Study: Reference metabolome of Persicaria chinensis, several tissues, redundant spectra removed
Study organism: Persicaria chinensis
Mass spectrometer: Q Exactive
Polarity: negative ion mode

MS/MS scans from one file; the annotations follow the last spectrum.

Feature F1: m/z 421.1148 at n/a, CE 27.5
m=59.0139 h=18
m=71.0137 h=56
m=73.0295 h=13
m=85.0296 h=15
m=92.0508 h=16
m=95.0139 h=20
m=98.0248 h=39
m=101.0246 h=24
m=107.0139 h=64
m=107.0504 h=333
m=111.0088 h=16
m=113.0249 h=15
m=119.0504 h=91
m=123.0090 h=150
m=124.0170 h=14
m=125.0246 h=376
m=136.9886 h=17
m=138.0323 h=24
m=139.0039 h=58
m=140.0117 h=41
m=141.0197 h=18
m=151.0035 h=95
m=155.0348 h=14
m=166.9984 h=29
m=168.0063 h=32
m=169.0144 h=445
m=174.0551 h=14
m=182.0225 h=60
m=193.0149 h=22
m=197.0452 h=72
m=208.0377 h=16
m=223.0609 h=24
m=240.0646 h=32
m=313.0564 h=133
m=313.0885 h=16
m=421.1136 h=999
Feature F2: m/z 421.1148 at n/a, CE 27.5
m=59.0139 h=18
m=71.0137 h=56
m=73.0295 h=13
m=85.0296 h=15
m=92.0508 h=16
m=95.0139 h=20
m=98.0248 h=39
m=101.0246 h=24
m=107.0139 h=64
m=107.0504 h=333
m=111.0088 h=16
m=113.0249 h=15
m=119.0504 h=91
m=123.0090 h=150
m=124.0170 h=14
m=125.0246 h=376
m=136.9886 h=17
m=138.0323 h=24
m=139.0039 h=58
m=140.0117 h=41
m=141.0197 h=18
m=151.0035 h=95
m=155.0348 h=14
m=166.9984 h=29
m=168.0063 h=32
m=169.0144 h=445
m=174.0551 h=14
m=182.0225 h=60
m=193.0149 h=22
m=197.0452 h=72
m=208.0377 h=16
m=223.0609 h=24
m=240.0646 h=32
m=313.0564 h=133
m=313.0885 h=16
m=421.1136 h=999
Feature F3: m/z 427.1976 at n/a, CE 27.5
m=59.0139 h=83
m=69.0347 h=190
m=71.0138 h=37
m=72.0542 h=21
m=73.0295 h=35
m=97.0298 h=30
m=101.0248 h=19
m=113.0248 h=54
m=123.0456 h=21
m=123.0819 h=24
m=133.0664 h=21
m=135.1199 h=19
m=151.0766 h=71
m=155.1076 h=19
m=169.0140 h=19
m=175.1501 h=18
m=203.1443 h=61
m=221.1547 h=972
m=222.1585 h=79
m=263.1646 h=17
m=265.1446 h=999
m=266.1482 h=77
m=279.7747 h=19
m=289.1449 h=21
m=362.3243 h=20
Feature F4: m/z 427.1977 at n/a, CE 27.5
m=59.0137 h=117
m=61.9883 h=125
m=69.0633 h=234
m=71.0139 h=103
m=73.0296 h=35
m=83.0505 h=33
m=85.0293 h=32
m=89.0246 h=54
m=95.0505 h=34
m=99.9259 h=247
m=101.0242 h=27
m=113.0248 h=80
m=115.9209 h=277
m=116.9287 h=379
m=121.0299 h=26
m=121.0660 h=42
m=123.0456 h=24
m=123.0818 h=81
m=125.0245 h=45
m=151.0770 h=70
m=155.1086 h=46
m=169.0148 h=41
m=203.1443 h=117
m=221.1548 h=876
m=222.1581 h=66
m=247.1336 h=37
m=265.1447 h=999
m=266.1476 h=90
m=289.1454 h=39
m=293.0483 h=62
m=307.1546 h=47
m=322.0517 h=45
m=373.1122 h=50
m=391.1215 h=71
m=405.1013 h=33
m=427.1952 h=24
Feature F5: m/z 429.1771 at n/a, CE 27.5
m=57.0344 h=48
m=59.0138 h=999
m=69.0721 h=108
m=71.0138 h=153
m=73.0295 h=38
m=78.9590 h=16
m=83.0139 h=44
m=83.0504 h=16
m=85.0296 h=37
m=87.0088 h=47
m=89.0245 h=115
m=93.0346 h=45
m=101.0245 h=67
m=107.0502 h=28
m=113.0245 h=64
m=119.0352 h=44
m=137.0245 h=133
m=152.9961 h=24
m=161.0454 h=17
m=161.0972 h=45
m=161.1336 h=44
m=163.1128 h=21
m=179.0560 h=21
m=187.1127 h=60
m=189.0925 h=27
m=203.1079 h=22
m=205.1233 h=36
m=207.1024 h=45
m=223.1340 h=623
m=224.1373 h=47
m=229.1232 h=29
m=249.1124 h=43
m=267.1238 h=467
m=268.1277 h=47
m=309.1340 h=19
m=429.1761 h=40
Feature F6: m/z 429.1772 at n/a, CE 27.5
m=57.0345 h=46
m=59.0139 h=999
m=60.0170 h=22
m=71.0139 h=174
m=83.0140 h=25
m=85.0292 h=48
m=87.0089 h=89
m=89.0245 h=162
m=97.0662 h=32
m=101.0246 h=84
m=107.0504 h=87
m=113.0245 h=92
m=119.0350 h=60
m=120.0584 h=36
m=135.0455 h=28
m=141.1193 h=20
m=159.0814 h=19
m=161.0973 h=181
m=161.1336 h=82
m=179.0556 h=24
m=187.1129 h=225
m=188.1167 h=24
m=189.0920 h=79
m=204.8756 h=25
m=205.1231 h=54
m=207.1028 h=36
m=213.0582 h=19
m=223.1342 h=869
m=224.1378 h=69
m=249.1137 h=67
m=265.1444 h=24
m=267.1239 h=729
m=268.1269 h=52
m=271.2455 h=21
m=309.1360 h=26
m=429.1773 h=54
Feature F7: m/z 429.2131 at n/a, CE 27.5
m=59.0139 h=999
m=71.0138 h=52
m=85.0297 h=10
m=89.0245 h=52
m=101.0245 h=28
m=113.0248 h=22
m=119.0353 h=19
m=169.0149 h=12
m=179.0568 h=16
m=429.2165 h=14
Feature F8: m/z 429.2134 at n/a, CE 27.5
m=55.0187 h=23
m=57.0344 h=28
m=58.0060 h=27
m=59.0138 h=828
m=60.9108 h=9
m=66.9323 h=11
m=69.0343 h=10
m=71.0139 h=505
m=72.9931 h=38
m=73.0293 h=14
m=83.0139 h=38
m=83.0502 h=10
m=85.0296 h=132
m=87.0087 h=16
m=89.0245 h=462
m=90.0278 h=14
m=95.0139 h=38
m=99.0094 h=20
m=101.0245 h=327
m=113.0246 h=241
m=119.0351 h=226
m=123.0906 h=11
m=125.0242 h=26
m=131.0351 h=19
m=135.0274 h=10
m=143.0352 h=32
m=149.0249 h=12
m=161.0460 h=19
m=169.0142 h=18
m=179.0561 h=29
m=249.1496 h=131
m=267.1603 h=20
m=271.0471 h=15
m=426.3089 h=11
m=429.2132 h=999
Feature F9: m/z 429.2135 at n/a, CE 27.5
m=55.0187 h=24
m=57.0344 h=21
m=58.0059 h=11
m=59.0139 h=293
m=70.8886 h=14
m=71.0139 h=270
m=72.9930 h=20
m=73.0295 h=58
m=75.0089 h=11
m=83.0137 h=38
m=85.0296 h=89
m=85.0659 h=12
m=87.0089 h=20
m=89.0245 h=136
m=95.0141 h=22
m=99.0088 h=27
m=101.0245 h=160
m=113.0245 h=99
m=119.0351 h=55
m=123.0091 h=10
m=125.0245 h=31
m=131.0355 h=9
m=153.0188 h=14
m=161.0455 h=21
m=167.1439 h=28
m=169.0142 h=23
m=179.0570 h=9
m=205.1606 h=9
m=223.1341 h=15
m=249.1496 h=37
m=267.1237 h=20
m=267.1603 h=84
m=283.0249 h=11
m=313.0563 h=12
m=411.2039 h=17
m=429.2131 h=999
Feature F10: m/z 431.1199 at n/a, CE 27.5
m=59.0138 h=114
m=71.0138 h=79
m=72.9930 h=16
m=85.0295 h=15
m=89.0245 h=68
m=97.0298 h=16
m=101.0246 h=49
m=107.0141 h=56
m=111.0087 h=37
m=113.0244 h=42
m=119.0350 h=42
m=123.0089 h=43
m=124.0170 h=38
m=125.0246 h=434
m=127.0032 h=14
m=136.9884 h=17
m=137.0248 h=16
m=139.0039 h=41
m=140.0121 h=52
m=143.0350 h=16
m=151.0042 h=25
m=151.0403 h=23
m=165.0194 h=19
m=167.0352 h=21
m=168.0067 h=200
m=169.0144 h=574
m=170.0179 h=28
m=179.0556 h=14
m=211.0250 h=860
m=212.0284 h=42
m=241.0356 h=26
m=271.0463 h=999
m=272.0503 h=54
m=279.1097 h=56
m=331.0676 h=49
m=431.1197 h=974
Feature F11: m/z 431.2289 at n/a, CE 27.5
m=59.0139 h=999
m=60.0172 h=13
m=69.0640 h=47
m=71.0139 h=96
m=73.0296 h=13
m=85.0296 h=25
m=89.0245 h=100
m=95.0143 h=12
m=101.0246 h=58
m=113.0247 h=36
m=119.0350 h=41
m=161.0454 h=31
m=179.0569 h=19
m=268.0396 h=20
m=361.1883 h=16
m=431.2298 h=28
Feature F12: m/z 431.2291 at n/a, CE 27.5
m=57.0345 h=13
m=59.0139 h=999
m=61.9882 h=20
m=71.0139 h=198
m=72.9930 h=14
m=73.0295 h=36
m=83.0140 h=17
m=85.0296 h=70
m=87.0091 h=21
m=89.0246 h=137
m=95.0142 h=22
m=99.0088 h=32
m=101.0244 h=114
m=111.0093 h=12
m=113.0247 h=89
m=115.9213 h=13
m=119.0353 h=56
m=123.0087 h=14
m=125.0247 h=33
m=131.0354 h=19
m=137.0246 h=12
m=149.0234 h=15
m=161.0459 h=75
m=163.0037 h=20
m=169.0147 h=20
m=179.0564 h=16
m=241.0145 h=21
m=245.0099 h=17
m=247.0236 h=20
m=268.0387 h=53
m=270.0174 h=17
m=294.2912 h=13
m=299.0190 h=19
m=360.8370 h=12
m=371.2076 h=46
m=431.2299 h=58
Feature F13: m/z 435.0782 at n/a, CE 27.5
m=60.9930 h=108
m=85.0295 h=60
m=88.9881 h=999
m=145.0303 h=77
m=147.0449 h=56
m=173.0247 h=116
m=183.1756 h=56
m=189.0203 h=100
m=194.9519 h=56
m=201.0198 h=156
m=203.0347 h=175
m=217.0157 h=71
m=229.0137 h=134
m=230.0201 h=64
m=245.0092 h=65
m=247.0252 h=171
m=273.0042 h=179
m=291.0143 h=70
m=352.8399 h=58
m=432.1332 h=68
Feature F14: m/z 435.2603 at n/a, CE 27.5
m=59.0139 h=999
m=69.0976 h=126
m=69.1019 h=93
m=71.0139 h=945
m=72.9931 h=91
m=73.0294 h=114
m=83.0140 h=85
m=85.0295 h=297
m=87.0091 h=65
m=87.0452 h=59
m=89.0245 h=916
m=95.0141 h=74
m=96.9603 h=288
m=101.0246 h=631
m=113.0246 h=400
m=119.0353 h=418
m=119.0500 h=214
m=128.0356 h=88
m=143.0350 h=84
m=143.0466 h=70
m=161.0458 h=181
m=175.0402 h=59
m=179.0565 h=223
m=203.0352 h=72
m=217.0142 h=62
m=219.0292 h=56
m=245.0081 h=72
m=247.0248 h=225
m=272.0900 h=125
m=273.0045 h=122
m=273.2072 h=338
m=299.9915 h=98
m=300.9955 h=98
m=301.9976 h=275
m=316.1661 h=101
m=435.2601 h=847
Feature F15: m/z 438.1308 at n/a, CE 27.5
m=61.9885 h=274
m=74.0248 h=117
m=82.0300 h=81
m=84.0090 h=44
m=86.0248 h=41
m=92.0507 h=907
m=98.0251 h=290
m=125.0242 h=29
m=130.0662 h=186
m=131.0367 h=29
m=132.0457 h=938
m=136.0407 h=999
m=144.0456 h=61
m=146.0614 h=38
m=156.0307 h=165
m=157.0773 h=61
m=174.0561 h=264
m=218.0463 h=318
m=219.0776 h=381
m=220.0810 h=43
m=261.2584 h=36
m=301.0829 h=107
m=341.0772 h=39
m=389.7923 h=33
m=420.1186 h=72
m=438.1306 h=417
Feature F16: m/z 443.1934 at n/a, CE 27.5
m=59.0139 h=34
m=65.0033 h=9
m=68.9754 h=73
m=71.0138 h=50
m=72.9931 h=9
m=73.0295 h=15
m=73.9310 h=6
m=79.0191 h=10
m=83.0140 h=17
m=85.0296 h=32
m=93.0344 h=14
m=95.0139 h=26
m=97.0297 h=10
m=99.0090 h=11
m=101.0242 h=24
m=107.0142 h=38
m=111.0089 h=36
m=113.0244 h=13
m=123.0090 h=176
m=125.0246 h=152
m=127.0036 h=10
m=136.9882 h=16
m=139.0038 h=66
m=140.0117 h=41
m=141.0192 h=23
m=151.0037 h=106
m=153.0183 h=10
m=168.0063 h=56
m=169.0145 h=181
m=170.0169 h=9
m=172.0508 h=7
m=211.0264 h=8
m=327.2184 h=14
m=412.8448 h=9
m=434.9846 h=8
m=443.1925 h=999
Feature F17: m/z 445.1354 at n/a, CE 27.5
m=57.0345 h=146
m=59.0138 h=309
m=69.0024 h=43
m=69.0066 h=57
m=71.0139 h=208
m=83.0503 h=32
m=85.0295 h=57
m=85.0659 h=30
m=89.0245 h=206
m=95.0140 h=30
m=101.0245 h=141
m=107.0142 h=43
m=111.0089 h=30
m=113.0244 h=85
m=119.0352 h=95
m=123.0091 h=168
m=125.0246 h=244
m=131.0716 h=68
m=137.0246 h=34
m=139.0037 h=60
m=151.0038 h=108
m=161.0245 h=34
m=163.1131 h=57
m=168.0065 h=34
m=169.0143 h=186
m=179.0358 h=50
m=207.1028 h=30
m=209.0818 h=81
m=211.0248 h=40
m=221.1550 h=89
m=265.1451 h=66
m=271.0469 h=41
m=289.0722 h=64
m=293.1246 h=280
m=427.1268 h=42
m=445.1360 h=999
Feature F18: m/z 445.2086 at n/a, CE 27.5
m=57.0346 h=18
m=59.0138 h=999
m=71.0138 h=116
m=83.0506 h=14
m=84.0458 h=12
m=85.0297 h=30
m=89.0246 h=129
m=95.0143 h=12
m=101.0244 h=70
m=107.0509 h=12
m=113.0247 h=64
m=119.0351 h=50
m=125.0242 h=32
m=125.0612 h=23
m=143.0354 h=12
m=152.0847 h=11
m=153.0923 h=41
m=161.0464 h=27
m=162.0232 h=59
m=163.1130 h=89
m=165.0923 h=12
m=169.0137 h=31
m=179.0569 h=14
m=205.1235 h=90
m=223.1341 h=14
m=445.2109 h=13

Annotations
F1 (421.1148): C20H21O10-; most likely C20H22O10 as [M-H]-. No structure assigned.
Peak assignments: m/z 59.0139 C2H3O2- | m/z 71.0137 C3H3O2- | m/z 95.0139 C5H3O2- | m/z 101.0246 C4H5O3- | m/z 107.0504 C7H7O- | m/z 119.0504 C8H7O- | m/z 125.0246 C6H5O3- | m/z 141.0197 C6H5O4- | m/z 169.0144 C7H5O5- | m/z 182.0225 C8H6O5-• | m/z 193.0149 C9H5O5- | m/z 197.0452 C9H9O5- | m/z 223.0609 C11H11O5- | m/z 313.0564 C13H13O9- | m/z 421.1136 C20H21O10- (precursor)
F2 (421.1148): C20H21O10-; most likely C20H22O10 as [M-H]-. No structure assigned.
Peak assignments: m/z 59.0139 C2H3O2- | m/z 71.0137 C3H3O2- | m/z 95.0139 C5H3O2- | m/z 101.0246 C4H5O3- | m/z 107.0504 C7H7O- | m/z 119.0504 C8H7O- | m/z 125.0246 C6H5O3- | m/z 141.0197 C6H5O4- | m/z 169.0144 C7H5O5- | m/z 182.0225 C8H6O5-• | m/z 193.0149 C9H5O5- | m/z 197.0452 C9H9O5- | m/z 223.0609 C11H11O5- | m/z 313.0564 C13H13O9- | m/z 421.1136 C20H21O10- (precursor)
F3 (427.1976): C21H31O9-; most likely C21H32O9 as [M-H]-. No structure assigned. Class: Prenol lipids.
Peak assignments: m/z 59.0139 C2H3O2- | m/z 69.0347 C4H5O- | m/z 113.0248 C5H5O3- | m/z 151.0766 C9H11O2- | m/z 203.1443 C14H19O- | m/z 221.1547 C14H21O2- | m/z 265.1446 C15H21O4-
F4 (427.1977): Composition C21H31O9-; not identified further. Class: Prenol lipids.
Peak assignments: m/z 59.0137 C2H3O2- | m/z 71.0139 C3H3O2- | m/z 89.0246 C3H5O3- | m/z 113.0248 C5H5O3- | m/z 121.0660 C8H9O- | m/z 123.0818 C8H11O- | m/z 125.0245 C6H5O3- | m/z 151.0770 C9H11O2- | m/z 155.1086 C9H15O2- | m/z 169.0148 C7H5O5- | m/z 203.1443 C14H19O- | m/z 221.1548 C14H21O2- | m/z 265.1447 C15H21O4- | m/z 307.1546 C17H23O5- | m/z 427.1952 C21H31O9- (precursor)
F5 (429.1771): C20H29O10-; most likely C20H30O10 as [M-H]-. No structure assigned.
Peak assignments: m/z 57.0344 C3H5O- | m/z 59.0138 C2H3O2- | m/z 71.0138 C3H3O2- | m/z 83.0139 C4H3O2- | m/z 87.0088 C3H3O3- | m/z 89.0245 C3H5O3- | m/z 93.0346 C6H5O- | m/z 101.0245 C4H5O3- | m/z 113.0245 C5H5O3- | m/z 119.0352 C4H7O4- | m/z 137.0245 C7H5O3- | m/z 161.0972 C11H13O- | m/z 161.1336 C12H17- | m/z 187.1127 C13H15O- | m/z 207.1024 C12H15O3- | m/z 223.1340 C13H19O3- | m/z 267.1238 C14H19O5- | m/z 429.1761 C20H29O10- (precursor)
F6 (429.1772): C20H29O10-; most likely C20H30O10 as [M-H]-. No structure assigned.
Peak assignments: m/z 57.0345 C3H5O- | m/z 59.0139 C2H3O2- | m/z 71.0139 C3H3O2- | m/z 85.0292 C4H5O2- | m/z 87.0089 C3H3O3- | m/z 89.0245 C3H5O3- | m/z 101.0246 C4H5O3- | m/z 107.0504 C7H7O- | m/z 113.0245 C5H5O3- | m/z 119.0350 C4H7O4- | m/z 161.0973 C11H13O- | m/z 161.1336 C12H17- | m/z 187.1129 C13H15O- | m/z 189.0920 C12H13O2- | m/z 205.1231 C13H17O2- | m/z 223.1342 C13H19O3- | m/z 249.1137 C14H17O4- | m/z 267.1239 C14H19O5- | m/z 429.1773 C20H29O10- (precursor)
F7 (429.2131): C21H33O9-; most likely C21H34O9 as [M-H]-. No structure assigned.
Peak assignments: m/z 59.0139 C2H3O2- | m/z 71.0138 C3H3O2- | m/z 89.0245 C3H5O3- | m/z 429.2165 C21H33O9- (precursor)
F8 (429.2134): C21H33O9-; most likely C21H34O9 as [M-H]-. No structure assigned.
Peak assignments: m/z 59.0138 C2H3O2- | m/z 71.0139 C3H3O2- | m/z 72.9931 C2HO3- | m/z 83.0139 C4H3O2- | m/z 85.0296 C4H5O2- | m/z 89.0245 C3H5O3- | m/z 95.0139 C5H3O2- | m/z 101.0245 C4H5O3- | m/z 113.0246 C5H5O3- | m/z 119.0351 C4H7O4- | m/z 249.1496 C15H21O3- | m/z 429.2132 C21H33O9- (precursor)
F9 (429.2135): C21H33O9-; most likely C21H34O9 as [M-H]-. No structure assigned. Class: Prenol lipids.
Peak assignments: m/z 55.0187 C3H3O- | m/z 57.0344 C3H5O- | m/z 59.0139 C2H3O2- | m/z 71.0139 C3H3O2- | m/z 72.9930 C2HO3- | m/z 73.0295 C3H5O2- | m/z 83.0137 C4H3O2- | m/z 85.0296 C4H5O2- | m/z 85.0659 C5H9O- | m/z 87.0089 C3H3O3- | m/z 89.0245 C3H5O3- | m/z 95.0141 C5H3O2- | m/z 99.0088 C4H3O3- | m/z 101.0245 C4H5O3- | m/z 113.0245 C5H5O3- | m/z 119.0351 C4H7O4- | m/z 125.0245 C6H5O3- | m/z 153.0188 C7H5O4- | m/z 161.0455 C6H9O5- | m/z 167.1439 C11H19O- | m/z 169.0142 C7H5O5- | m/z 223.1341 C13H19O3- | m/z 249.1496 C15H21O3- | m/z 267.1237 C14H19O5- | m/z 267.1603 C15H23O4- | m/z 411.2039 C21H31O8- (H2O lost) | m/z 429.2131 C21H33O9- (precursor)
F10 (431.1199): C18H23O12-; most likely C18H24O12 as [M-H]-. No structure assigned.
Peak assignments: m/z 59.0138 C2H3O2- | m/z 71.0138 C3H3O2- | m/z 89.0245 C3H5O3- | m/z 101.0246 C4H5O3- | m/z 113.0244 C5H5O3- | m/z 119.0350 C4H7O4- | m/z 125.0246 C6H5O3- | m/z 168.0067 C7H4O5-• | m/z 169.0144 C7H5O5- | m/z 211.0250 C9H7O6- | m/z 271.0463 C11H11O8- | m/z 279.1097 C11H19O8- | m/z 331.0676 C13H15O10- | m/z 431.1197 C18H23O12- (precursor)
F11 (431.2289): Composition C21H35O9-; not identified further.
Peak assignments: m/z 59.0139 C2H3O2- | m/z 71.0139 C3H3O2- | m/z 89.0245 C3H5O3- | m/z 101.0246 C4H5O3- | m/z 119.0350 C4H7O4- | m/z 431.2298 C21H35O9- (precursor)
F12 (431.2291): Composition C21H35O9-; not identified further.
Peak assignments: m/z 59.0139 C2H3O2- | m/z 71.0139 C3H3O2- | m/z 85.0296 C4H5O2- | m/z 89.0246 C3H5O3- | m/z 101.0244 C4H5O3- | m/z 113.0247 C5H5O3- | m/z 119.0353 C4H7O4- | m/z 161.0459 C6H9O5- | m/z 371.2076 C19H31O7- (C2H4O2 lost) | m/z 431.2299 C21H35O9- (precursor)
F13 (435.0782): No annotation.
F14 (435.2603): C21H39O9-; most likely C21H40O9 as [M-H]-. No structure assigned.
Peak assignments: m/z 59.0139 C2H3O2- | m/z 71.0139 C3H3O2- | m/z 72.9931 C2HO3- | m/z 73.0294 C3H5O2- | m/z 83.0140 C4H3O2- | m/z 85.0295 C4H5O2- | m/z 87.0091 C3H3O3- | m/z 87.0452 C4H7O2- | m/z 89.0245 C3H5O3- | m/z 95.0141 C5H3O2- | m/z 101.0246 C4H5O3- | m/z 113.0246 C5H5O3- | m/z 119.0353 C4H7O4- | m/z 119.0500 C8H7O- | m/z 143.0350 C6H7O4- | m/z 161.0458 C6H9O5- | m/z 175.0402 C10H7O3- | m/z 179.0565 C6H11O6- | m/z 203.0352 C11H7O4- | m/z 273.2072 C15H29O4- | m/z 435.2601 C21H39O9- (precursor)
F15 (438.1308): Composition C22H20N3O7-; not identified further.
Peak assignments: m/z 74.0248 C2H4NO2- | m/z 82.0300 C4H4NO- | m/z 84.0090 C3H2NO2- | m/z 86.0248 C3H4NO2- | m/z 92.0507 C6H6N- | m/z 98.0251 C4H4NO2- | m/z 130.0662 C9H8N- | m/z 132.0457 C8H6NO- | m/z 136.0407 C7H6NO2- | m/z 144.0456 C9H6NO- | m/z 156.0307 C6H6NO4- | m/z 157.0773 C10H9N2- | m/z 174.0561 C10H8NO2- | m/z 218.0463 C11H8NO4- | m/z 219.0776 C11H11N2O3- | m/z 301.0829 C15H13N2O5- | m/z 438.1306 C22H20N3O7- (precursor)
F16 (443.1934): C21H31O10-; most likely C21H32O10 as [M-H]-. No structure assigned.
Peak assignments: m/z 59.0139 C2H3O2- | m/z 65.0033 C4HO- | m/z 71.0138 C3H3O2- | m/z 72.9931 C2HO3- | m/z 73.0295 C3H5O2- | m/z 79.0191 C5H3O- | m/z 83.0140 C4H3O2- | m/z 85.0296 C4H5O2- | m/z 93.0344 C6H5O- | m/z 95.0139 C5H3O2- | m/z 97.0297 C5H5O2- | m/z 99.0090 C4H3O3- | m/z 101.0242 C4H5O3- | m/z 111.0089 C5H3O3- | m/z 113.0244 C5H5O3- | m/z 125.0246 C6H5O3- | m/z 127.0036 C5H3O4- | m/z 140.0117 C6H4O4-• | m/z 141.0192 C6H5O4- | m/z 168.0063 C7H4O5-• | m/z 169.0145 C7H5O5- | m/z 327.2184 C18H31O5- | m/z 443.1925 C21H31O10- (precursor)
Chance of each structure for C21H32O10 [M-H]-: CCCCCCCCOC1OC(COC(=O)c2cc(O)c(O)c(O)c2)C(O)C(O)C1O (in silico): 7% | CC(C)OC1OC(OC(C)C)C(OC(C)C)C(O)C1OC(=O)c1cc(O)c(O)c(O)c1: 6% | something else: 87%
F17 (445.1354): C19H25O12-; most likely C19H26O12 as [M-H]-. No structure assigned.
Peak assignments: m/z 57.0345 C3H5O- | m/z 59.0138 C2H3O2- | m/z 71.0139 C3H3O2- | m/z 83.0503 C5H7O- | m/z 85.0295 C4H5O2- | m/z 85.0659 C5H9O- | m/z 89.0245 C3H5O3- | m/z 95.0140 C5H3O2- | m/z 101.0245 C4H5O3- | m/z 111.0089 C5H3O3- | m/z 113.0244 C5H5O3- | m/z 119.0352 C4H7O4- | m/z 125.0246 C6H5O3- | m/z 131.0716 C6H11O3- | m/z 137.0246 C7H5O3- | m/z 161.0245 C9H5O3- | m/z 163.1131 C11H15O- | m/z 168.0065 C7H4O5-• | m/z 169.0143 C7H5O5- | m/z 179.0358 C9H7O4- | m/z 207.1028 C12H15O3- | m/z 209.0818 C11H13O4- | m/z 211.0248 C9H7O6- | m/z 221.1550 C14H21O2- | m/z 265.1451 C15H21O4- | m/z 271.0469 C11H11O8- | m/z 293.1246 C12H21O8- | m/z 445.1360 C19H25O12- (precursor)
F18 (445.2086): C21H33O10-; most likely C21H34O10 as [M-H]-. No structure assigned. Class: Prenol lipids.
Peak assignments: m/z 59.0138 C2H3O2- | m/z 71.0138 C3H3O2- | m/z 89.0246 C3H5O3- | m/z 101.0244 C4H5O3- | m/z 113.0247 C5H5O3- | m/z 119.0351 C4H7O4- | m/z 153.0923 C9H13O2- | m/z 163.1130 C11H15O- | m/z 205.1235 C13H17O2- | m/z 445.2109 C21H33O10- (precursor)
Chance of each structure: CC(C=CC1(O)C(C)(C)CC(OC2OC(CO)C(O)C(O)C2O)CC1(C)O)=CC(=O)O as [M-H]-: 5% | CC(=O)C=CC=C1C(C)(C)CC(OC2OC(CO)C(O)C(O)C2O)CC1(C)O as [M+HCOO]-: 4% | CC(=CCC(COC1OC(CO)C(O)C(O)C1O)C(C)C(=O)O)CC1CC(C)C(=O)O1 as [M-H]-: 3% | something else: 88%
